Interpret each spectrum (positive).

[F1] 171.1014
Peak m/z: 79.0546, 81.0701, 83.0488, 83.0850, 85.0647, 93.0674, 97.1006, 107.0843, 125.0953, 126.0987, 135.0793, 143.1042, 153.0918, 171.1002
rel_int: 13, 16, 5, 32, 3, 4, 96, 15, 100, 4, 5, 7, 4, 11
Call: Composition C9H15O3+; not identified further. (p = 1.00). Eluted at 3.0 min.
Peak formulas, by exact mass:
- m/z 171.1002 C9H15O3+ precursor
- m/z 125.0953 C8H13O+ (loss of CH2O2)
- m/z 97.1006 C7H13+ (loss of C2H2O3)
- m/z 83.0850 C6H11+ (loss of C3H4O3)
- m/z 83.0488 C5H7O+ (loss of C4H8O2)
- m/z 81.0701 C6H9+ (loss of C3H6O3)
- m/z 79.0546 C6H7+ (loss of C3H8O3)

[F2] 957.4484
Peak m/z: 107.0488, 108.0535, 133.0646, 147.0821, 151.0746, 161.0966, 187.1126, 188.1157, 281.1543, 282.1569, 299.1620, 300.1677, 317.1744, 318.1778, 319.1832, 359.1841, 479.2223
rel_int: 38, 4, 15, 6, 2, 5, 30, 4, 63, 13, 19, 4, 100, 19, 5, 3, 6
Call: Composition C50H69O18+; not identified further. (p = 0.94). Eluted at 3.0 min.
Structure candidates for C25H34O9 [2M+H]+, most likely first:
- 30% OCC1OC(OC(CCc2ccc(O)cc2)CC(O)CCc2ccc(O)cc2)C(O)C(O)C1O
- 70% none of these
Peak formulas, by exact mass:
- m/z 479.2223 C32H31O4+
- m/z 317.1744 C19H25O4+
- m/z 281.1543 C19H21O2+
- m/z 187.1126 C13H15O+
- m/z 161.0966 C11H13O+
- m/z 133.0646 C9H9O+
- m/z 107.0488 C7H7O+

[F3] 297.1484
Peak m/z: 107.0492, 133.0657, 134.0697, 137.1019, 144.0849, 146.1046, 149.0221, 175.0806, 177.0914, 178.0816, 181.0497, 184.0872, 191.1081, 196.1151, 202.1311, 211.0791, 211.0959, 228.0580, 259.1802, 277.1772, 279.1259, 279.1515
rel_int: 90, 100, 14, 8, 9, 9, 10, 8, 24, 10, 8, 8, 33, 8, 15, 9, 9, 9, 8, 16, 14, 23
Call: Composition C19H21O3+; not identified further. (p = 0.93). Eluted at 3.1 min.
Peak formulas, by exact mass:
- m/z 177.0914 C11H13O2+
- m/z 133.0657 C9H9O+
- m/z 107.0492 C7H7O+

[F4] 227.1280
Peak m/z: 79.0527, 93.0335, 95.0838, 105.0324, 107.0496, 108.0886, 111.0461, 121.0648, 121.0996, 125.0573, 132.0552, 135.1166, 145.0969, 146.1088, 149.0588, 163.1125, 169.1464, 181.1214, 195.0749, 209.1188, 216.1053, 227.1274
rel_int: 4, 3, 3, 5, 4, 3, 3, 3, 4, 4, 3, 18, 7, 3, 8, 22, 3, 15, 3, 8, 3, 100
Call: Composition C12H19O4+; not identified further. (p = 0.99). Eluted at 3.5 min.
Peak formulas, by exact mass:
- m/z 227.1274 C12H19O4+ precursor
- m/z 181.1214 C11H17O2+ (loss of CH2O2)
- m/z 163.1125 C11H15O+ (loss of CH2O2 + H2O)
- m/z 149.0588 C9H9O2+ (loss of C3H10O2)
- m/z 146.1088 C11H14+•
- m/z 135.1166 C10H15+ (loss of C2H4O4)
- m/z 121.0648 C8H9O+
- m/z 107.0496 C7H7O+
- m/z 93.0335 C6H5O+

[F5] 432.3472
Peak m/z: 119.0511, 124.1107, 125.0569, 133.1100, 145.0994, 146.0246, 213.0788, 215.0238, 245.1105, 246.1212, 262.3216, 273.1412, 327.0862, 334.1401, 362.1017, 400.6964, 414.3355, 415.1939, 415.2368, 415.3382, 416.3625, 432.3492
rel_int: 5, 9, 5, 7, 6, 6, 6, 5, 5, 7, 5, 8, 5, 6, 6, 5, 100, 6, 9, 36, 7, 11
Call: Composition C27H46NO3+; not identified further. (p = 0.97). Eluted at 3.9 min.
Peak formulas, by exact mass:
- m/z 432.3492 C27H46NO3+ precursor
- m/z 414.3355 C27H44NO2+ (loss of H2O)

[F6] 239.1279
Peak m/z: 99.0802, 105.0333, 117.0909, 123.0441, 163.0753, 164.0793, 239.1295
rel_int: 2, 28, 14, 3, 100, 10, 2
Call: Likely formula C13H18O4 ([M+H]+, ion C13H19O4+). (p = 1.00). Eluted at 4.0 min.
Structure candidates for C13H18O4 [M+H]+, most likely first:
- 30% 1-(2-hydroxypropoxy)propan-2-yl benzoate, CC(O)COCC(C)OC(=O)c1ccccc1
- 12% 3-(3-hydroxypropoxy)propyl benzoate, O=C(OCCCOCCCO)c1ccccc1
- 6% 2-(2-hydroxypropoxy)propyl benzoate, CC(O)COC(C)COC(=O)c1ccccc1
- 6% 1-(1-hydroxypropan-2-yloxy)propan-2-yl benzoate, CC(CO)OCC(C)OC(=O)c1ccccc1
- 3% 2-(1-hydroxypropan-2-yloxy)propyl benzoate, CC(CO)OC(C)COC(=O)c1ccccc1
- 43% none of these
Peak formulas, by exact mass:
- m/z 239.1295 C13H19O4+ precursor
- m/z 163.0753 C10H11O2+ (loss of C3H8O2)
- m/z 117.0909 C6H13O2+
- m/z 105.0333 C7H5O+

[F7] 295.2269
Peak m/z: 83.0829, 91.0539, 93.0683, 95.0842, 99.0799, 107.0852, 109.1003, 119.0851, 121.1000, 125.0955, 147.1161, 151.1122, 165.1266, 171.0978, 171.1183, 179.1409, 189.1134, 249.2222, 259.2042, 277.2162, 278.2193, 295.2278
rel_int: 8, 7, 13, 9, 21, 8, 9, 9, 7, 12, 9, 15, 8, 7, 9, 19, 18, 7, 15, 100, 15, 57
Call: Composition C18H31O3+; not identified further. (p = 1.00). Eluted at 4.0 min.
Peak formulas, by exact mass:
- m/z 295.2278 C18H31O3+ precursor
- m/z 277.2162 C18H29O2+ (loss of H2O)
- m/z 249.2222 C17H29O+ (loss of CH2O2)
- m/z 165.1266 C11H17O+
- m/z 151.1122 C10H15O+
- m/z 147.1161 C11H15+
- m/z 125.0955 C8H13O+
- m/z 119.0851 C9H11+
- m/z 109.1003 C8H13+
- m/z 107.0852 C8H11+
- m/z 99.0799 C6H11O+
- m/z 91.0539 C7H7+

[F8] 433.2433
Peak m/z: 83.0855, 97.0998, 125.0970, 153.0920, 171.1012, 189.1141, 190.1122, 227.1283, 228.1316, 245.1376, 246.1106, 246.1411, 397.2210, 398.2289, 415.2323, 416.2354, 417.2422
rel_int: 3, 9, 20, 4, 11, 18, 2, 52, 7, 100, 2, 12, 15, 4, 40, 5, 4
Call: Ion formula probably C21H37O9+. Eluted at 4.1 min.
Peak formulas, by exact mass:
- m/z 415.2323 C21H35O8+ (loss of H2O)
- m/z 397.2210 C21H33O7+ (loss of 2 H2O)
- m/z 245.1376 C12H21O5+
- m/z 227.1283 C12H19O4+
- m/z 171.1012 C9H15O3+
- m/z 125.0970 C8H13O+

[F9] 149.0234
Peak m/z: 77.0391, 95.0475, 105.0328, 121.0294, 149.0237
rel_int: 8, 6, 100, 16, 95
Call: Composition C8H5O3+; not identified further. (p = 0.98). Eluted at 4.5 min.
Peak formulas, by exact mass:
- m/z 149.0237 C8H5O3+ precursor
- m/z 105.0328 C7H5O+ (loss of CO2)
- m/z 77.0391 C6H5+ (loss of C2O3)

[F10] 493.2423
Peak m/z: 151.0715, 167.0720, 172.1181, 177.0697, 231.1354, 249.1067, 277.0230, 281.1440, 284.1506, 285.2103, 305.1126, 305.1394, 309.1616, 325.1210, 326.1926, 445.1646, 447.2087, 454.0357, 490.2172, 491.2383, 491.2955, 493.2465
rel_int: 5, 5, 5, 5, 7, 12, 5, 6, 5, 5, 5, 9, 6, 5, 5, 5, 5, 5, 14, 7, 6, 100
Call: Unknown. Eluted at 4.5 min.

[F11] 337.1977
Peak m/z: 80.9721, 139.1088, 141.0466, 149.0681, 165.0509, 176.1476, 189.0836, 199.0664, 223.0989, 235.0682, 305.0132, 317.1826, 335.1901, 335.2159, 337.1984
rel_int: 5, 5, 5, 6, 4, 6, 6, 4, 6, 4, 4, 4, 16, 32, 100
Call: Unassigned. Eluted at 4.6 min.

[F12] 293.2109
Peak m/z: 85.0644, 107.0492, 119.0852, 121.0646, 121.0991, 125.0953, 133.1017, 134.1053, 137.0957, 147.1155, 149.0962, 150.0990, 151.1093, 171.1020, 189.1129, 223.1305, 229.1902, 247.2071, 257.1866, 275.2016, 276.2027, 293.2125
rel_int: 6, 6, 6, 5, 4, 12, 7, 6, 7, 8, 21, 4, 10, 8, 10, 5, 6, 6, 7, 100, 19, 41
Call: Composition C18H29O3+; not identified further. (p = 1.00). Eluted at 4.7 min.
Peak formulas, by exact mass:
- m/z 293.2125 C18H29O3+ precursor
- m/z 275.2016 C18H27O2+ (loss of H2O)
- m/z 171.1020 C9H15O3+
- m/z 149.0962 C10H13O+
- m/z 137.0957 C9H13O+
- m/z 133.1017 C10H13+
- m/z 125.0953 C8H13O+
- m/z 121.0646 C8H9O+
- m/z 119.0852 C9H11+
- m/z 107.0492 C7H7O+
- m/z 85.0644 C5H9O+

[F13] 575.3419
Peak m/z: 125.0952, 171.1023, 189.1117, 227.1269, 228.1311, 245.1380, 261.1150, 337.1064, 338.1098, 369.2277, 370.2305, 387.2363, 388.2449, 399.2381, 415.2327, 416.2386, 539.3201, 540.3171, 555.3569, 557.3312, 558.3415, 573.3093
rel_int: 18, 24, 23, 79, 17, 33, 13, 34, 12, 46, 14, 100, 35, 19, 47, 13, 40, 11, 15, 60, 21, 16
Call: Likely formula C29H50O11 ([M+H]+, ion C29H51O11+). (p = 0.93). Eluted at 5.0 min.
Peak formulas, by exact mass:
- m/z 558.3415 C29H50O10+•
- m/z 557.3312 C29H49O10+ (loss of H2O)
- m/z 539.3201 C29H47O9+ (loss of 2 H2O)
- m/z 415.2327 C21H35O8+
- m/z 399.2381 C21H35O7+
- m/z 387.2363 C20H35O7+
- m/z 369.2277 C20H33O6+
- m/z 245.1380 C12H21O5+
- m/z 227.1269 C12H19O4+
- m/z 189.1117 C9H17O4+
- m/z 171.1023 C9H15O3+
- m/z 125.0952 C8H13O+

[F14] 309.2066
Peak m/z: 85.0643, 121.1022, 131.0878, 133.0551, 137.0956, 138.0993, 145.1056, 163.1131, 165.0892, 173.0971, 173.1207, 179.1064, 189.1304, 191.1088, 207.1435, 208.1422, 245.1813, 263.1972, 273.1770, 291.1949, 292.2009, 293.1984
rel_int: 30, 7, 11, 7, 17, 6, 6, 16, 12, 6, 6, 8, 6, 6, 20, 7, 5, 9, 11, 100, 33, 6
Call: Composition C18H29O4+; not identified further. (p = 0.93). Eluted at 5.1 min.
Peak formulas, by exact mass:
- m/z 291.1949 C18H27O3+ (loss of H2O)
- m/z 179.1064 C11H15O2+
- m/z 137.0956 C9H13O+
- m/z 85.0643 C5H9O+

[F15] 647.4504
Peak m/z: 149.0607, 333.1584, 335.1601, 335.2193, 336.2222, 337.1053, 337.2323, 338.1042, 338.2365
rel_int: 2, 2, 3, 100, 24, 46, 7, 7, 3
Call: Composition C36H64NaO8+; not identified further. (p = 0.98). Eluted at 5.1 min.
Peak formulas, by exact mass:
- m/z 335.2193 C18H32NaO4+

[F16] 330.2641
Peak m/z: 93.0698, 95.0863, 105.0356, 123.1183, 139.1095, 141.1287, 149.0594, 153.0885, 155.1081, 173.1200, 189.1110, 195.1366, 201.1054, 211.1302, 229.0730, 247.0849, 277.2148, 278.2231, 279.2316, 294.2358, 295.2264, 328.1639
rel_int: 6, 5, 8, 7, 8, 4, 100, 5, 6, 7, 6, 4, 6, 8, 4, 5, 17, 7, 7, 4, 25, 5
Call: Composition C18H36NO4+; not identified further. (p = 0.95). Eluted at 5.1 min.
Peak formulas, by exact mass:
- m/z 295.2264 C18H31O3+ (loss of H2O + NH3)
- m/z 149.0594 C9H9O2+
- m/z 95.0863 C7H11+
- m/z 93.0698 C7H9+

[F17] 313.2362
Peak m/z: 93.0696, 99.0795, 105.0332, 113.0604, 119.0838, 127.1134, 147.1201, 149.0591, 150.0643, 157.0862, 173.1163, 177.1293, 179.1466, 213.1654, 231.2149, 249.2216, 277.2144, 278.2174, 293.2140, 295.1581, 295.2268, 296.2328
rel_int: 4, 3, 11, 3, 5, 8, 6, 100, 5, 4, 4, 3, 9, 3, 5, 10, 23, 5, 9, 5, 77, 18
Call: Composition C18H33O4+; not identified further. Another ion of the same compound would help confirm this. (p = 0.90). Eluted at 5.2 min.
Peak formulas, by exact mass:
- m/z 295.2268 C18H31O3+ (loss of H2O)
- m/z 249.2216 C17H29O+ (loss of CH2O2 + H2O)
- m/z 173.1163 C9H17O3+
- m/z 149.0591 C9H9O2+
- m/z 105.0332 C7H5O+
- m/z 93.0696 C7H9+

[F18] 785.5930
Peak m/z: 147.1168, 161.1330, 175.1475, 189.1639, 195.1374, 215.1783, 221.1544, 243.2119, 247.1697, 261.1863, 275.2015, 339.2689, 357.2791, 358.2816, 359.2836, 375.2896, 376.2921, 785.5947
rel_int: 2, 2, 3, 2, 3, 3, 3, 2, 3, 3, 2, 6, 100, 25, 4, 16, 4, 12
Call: Composition C48H81O8+; not identified further. Likely class: Steroids and steroid derivatives. (p = 1.00). Eluted at 5.2 min.
Structure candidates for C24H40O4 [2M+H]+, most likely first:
- 30% ChenoDeoxyCholic acid, CC(CCC(=O)O)C1CCC2C3C(O)CC4CC(O)CCC4(C)C3CCC12C
- 6% Hyodeoxycholic acid, CC(CCC(=O)O)C1CCC2C3CC(O)C4CC(O)CCC4(C)C3CCC12C
- 64% none of these
Peak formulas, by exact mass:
- m/z 785.5947 C48H81O8+ precursor
- m/z 375.2896 C24H39O3+
- m/z 357.2791 C24H37O2+
- m/z 339.2689 C24H35O+

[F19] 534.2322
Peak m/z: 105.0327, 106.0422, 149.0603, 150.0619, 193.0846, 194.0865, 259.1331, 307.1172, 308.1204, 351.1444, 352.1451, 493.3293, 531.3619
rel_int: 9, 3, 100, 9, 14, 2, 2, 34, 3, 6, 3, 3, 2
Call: Likely formula C27H32O10 ([M+NH4]+, ion C27H36NO10+). (p = 0.95). Eluted at 5.7 min.
Structure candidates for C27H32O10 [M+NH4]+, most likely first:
- 20% O=C(CCCC(=O)OCCOCCOC(=O)c1ccccc1)OCCOCCOC(=O)c1ccccc1 (in silico)
- 80% none of these
Peak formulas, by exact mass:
- m/z 351.1444 C18H23O7+
- m/z 307.1172 C16H19O6+
- m/z 149.0603 C9H9O2+
- m/z 105.0327 C7H5O+

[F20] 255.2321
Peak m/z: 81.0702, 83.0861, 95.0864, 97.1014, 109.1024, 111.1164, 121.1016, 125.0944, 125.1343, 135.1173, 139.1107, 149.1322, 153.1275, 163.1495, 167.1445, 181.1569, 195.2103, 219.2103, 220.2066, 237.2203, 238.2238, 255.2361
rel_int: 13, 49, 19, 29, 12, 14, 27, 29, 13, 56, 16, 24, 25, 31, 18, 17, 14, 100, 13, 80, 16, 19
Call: Composition C16H31O2+; not identified further. (p = 1.00). Eluted at 5.7 min.
Peak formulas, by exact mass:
- m/z 237.2203 C16H29O+ (loss of H2O)
- m/z 219.2103 C16H27+ (loss of 2 H2O)
- m/z 195.2103 C14H27+ (loss of C2H4O2)
- m/z 153.1275 C10H17O+
- m/z 135.1173 C10H15+
- m/z 121.1016 C9H13+
- m/z 111.1164 C8H15+
- m/z 97.1014 C7H13+
- m/z 95.0864 C7H11+
- m/z 83.0861 C6H11+
- m/z 81.0702 C6H9+

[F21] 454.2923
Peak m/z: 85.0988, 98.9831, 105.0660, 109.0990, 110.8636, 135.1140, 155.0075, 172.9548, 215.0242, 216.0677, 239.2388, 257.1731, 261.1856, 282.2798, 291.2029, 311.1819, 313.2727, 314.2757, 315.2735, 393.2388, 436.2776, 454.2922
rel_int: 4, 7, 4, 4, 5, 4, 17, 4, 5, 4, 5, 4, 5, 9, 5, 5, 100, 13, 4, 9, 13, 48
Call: Level 3: LPE 16:0 | C21H44NO7P | [M+H]+. Eluted at 5.7 min.
Peak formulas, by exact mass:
- m/z 454.2922 C21H45NO7P+ precursor
- m/z 393.2388 C19H38O6P+ (loss of C2H7NO)
- m/z 313.2727 C19H37O3+
- m/z 282.2798 C18H36NO+

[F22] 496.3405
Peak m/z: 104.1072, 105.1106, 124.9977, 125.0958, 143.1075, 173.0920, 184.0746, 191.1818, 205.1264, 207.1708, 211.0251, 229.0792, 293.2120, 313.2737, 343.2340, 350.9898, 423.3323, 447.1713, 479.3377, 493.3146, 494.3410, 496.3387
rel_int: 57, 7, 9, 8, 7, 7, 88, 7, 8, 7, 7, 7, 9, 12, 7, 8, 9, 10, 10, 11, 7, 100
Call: Fragments are those of a lysophosphatidylcholine. Mass fits LPC 16:0, C24H50NO7P, as [M+H]+. Eluted at 5.8 min.
Peak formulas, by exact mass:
- m/z 496.3387 C24H51NO7P+ precursor
- m/z 313.2737 C19H37O3+
- m/z 143.1075 C8H15O2+
- m/z 125.0958 C8H13O+
- m/z 104.1072 C5H14NO+

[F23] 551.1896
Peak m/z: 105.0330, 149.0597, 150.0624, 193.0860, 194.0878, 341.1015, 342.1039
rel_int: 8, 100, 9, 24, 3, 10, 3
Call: Likely formula C30H30O10 ([M+H]+, ion C30H31O10+). (p = 0.98). Eluted at 5.9 min.
Structure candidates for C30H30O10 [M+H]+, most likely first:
- 22% O=C(OCCOCCOC(=O)c1ccccc1C(=O)OCCOCCOC(=O)c1ccccc1)c1ccccc1 (in silico)
- 78% none of these
Peak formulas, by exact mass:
- m/z 341.1015 C19H17O6+
- m/z 193.0860 C11H13O3+
- m/z 149.0597 C9H9O2+
- m/z 105.0330 C7H5O+

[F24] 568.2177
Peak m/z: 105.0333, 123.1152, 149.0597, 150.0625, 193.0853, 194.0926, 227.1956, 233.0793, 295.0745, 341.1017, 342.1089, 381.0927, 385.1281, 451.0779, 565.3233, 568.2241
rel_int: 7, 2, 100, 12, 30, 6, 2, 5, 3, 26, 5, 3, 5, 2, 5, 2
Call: Likely formula C30H30O10 ([M+NH4]+, ion C30H34NO10+). (p = 0.98). Eluted at 5.9 min.
Structure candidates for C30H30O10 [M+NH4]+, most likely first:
- 15% O=C(OCCOCCOC(=O)c1ccccc1C(=O)OCCOCCOC(=O)c1ccccc1)c1ccccc1 (in silico)
- 6% O=C(OCCOCCOC(=O)c1ccc(C(=O)OCCOCCOC(=O)c2ccccc2)cc1)c1ccccc1 (in silico)
- 79% none of these
Peak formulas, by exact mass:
- m/z 568.2241 C30H34NO10+ precursor
- m/z 385.1281 C21H21O7+
- m/z 341.1017 C19H17O6+
- m/z 193.0853 C11H13O3+
- m/z 149.0597 C9H9O2+
- m/z 105.0333 C7H5O+

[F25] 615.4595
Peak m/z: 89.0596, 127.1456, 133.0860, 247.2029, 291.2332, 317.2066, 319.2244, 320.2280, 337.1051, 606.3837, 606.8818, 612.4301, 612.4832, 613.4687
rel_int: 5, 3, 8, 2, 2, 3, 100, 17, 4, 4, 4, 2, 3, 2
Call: Composition C36H64NaO6+; not identified further. (p = 0.96). Eluted at 6.2 min.
Peak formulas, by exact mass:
- m/z 319.2244 C18H32NaO3+

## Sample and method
Source: Homo sapiens
Acquired on: maXis
Run details: material: feces
Dataset: Danone fermentation study
Tags: fecal, fermentation, fermented foods
